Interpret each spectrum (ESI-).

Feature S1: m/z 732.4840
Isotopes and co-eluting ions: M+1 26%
78.958, 87%; 152.995, 55% C3H6O5P-; 227.202, 10% C14H27O2-; 253.219, 26%; 255.233, 100% C16H31O2-;
281.250, 17%; 391.223, 28%; 409.235, 12% C19H38O7P-; 645.451, 66%; 732.482, 14% precursor
Result: PS 32:1, C38H72NO10P, [M-H]- (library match). Only the total of carbons and double bonds is known. Compound class: phosphatidylserine. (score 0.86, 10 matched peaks). It comes off at 4.3 min. Energy setting: 40.

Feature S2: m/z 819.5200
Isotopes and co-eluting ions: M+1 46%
152.995, 15% C3H6O5P-; 281.249, 100% C18H33O2-; 283.242, 14%; 301.770, 30%; 301.811, 26%;
305.245, 14%; 327.234, 38% C22H31O2-; 464.501, 15%; 629.156, 14%; 819.510, 25% precursor
Result: Lipid: PG 18:1_22:6 (C46H77O10P, [M-H]-). Chain lengths come from the fragments; sn-positions and double-bond positions are open. It comes off at 4.2 min. Energy setting: 40.

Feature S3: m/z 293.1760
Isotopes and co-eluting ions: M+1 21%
96.959, 15%; 136.088, 24%; 192.115, 23% C12H16O2-•; 193.159, 39% C13H21O- (loss of C4H4O3); 205.123, 8% C13H17O2- (loss of C4H8O2);
220.146, 49% C14H20O2-•; 221.154, 100% C14H21O2- (loss of C3H4O2); 236.105, 62% C13H16O4-•; 249.185, 14% C16H25O2- (loss of CO2); 293.177, 41% precursor
Result: Level 4: C17H25O4-. It comes off at 4.3 min. Energy setting: 40.

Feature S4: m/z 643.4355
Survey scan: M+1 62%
78.958, 65% O3P-; 96.969, 10% H2O4P-; 152.995, 57% C3H6O5P-; 227.782, 10%; 253.217, 100% C16H29O2-;
301.788, 27%; 389.210, 38% C19H34O6P-; 407.222, 15%; 421.236, 9% C20H38O7P-; 643.437, 23% precursor
Result: phosphatidic acid; PA 16:1_16:1; C35H65O8P; [M-H]-. It comes off at 4.3 min. Energy setting: 40.

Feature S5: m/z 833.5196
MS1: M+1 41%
78.958, 85%; 96.968, 19%; 152.995, 28% C3H6O5P-; 241.012, 34% C6H10O8P-; 253.217, 60% C16H29O2-;
281.249, 70% C18H33O2-; 295.264, 19% C19H35O2-; 327.234, 11%; 417.241, 11% C21H38O6P-; 833.521, 100% precursor
Result: Level 3: PI 16:1_18:1 | C43H79O13P | [M-H]-. Chain lengths come from the fragments; sn-positions and double-bond positions are open. It comes off at 4.3 min. Energy setting: 40.

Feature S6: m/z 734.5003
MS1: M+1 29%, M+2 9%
59.013, 43%; 78.958, 16%; 80.972, 13%; 225.186, 100% C14H25O2-; 227.201, 64% C14H27O2-;
301.775, 15%; 301.808, 13%; 660.461, 49% C35H67NO8P- (loss of C3H6O2); 708.257, 13%
Result: phosphatidylcholine; PC 14:0_14:1; C36H70NO8P; [M+CH3COO]-. It comes off at 4.2 min. Energy setting: 40.

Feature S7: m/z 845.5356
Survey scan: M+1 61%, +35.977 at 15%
61.987, 11%; 78.958, 18% O3P-; 152.996, 12% C3H6O5P-; 283.245, 12%; 301.801, 42%;
305.250, 31%; 307.265, 100% C20H35O2-; 327.233, 52% C22H31O2-; 329.249, 28% C22H33O2-; 845.528, 52% precursor
Result: Level 3: PG 42:8 | C48H79O10P | [M-H]-. Only the total of carbons and double bonds is known. It comes off at 4.3 min. Energy setting: 40.

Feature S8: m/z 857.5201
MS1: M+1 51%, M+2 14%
78.958, 83%; 96.968, 19%; 152.995, 23%; 241.012, 36% C6H10O8P-; 253.217, 11% C16H29O2-;
277.217, 28% C18H29O2-; 281.248, 52% C18H33O2-; 417.241, 7% C21H38O6P-; 579.294, 9% C27H48O11P-; 857.520, 100% precursor
Result: Lipid: PI 18:1_18:3 (C45H79O13P, [M-H]-). It comes off at 4.2 min. Energy setting: 40.

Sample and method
Species: Homo sapiens
Instrument: Thermo Q Exactive HF hybrid Orbitrap
This injection: time: 4 days; strain: A549; treatment: mock infection (DMEM only); material: A549 cells
Study: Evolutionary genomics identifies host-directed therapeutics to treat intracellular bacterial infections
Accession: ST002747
